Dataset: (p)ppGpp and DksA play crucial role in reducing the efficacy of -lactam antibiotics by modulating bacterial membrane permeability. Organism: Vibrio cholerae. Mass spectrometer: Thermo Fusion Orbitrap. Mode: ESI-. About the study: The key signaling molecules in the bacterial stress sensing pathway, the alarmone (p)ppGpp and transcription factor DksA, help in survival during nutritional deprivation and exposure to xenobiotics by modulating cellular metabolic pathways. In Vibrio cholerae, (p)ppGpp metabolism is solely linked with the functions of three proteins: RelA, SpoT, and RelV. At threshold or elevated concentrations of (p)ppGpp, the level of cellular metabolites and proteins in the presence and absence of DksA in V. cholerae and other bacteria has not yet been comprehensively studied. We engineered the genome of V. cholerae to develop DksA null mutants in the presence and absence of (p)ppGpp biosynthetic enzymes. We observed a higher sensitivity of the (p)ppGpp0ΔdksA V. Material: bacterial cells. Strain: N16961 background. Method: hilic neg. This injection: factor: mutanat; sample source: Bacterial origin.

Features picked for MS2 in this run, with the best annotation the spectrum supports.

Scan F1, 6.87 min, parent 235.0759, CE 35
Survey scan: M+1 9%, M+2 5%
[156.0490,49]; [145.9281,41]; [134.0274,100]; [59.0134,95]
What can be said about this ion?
Composition C8H15N2O4S-; not identified further. Confidence 0.94.
Candidates for C8H16N2O4S [M-H]-, with the chance of each: homolanthionine, NC(CCSCCC(N)C(=O)O)C(=O)O 0.29; CC(SC(C)C(N)C(=O)O)C(N)C(=O)O 0.05; NC(CCSCCNCC(=O)O)C(=O)O 0.04; other 0.62

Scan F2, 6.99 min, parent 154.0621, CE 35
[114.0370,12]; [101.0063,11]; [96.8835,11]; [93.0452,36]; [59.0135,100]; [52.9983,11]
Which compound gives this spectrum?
Ion C6H8N3O2-, likely [M-H]- of C6H9N3O2; structure open. Confidence 0.99.
Candidates for C6H9N3O2 [M-H]-, with the chance of each: histidine, NC(Cc1c[nH]cn1)C(=O)O 0.29; other 0.71

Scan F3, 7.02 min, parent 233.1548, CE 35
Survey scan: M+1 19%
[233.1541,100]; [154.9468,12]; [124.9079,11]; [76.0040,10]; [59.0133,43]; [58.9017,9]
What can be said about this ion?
Composition C15H21O2-; not identified further. Confidence 0.97.
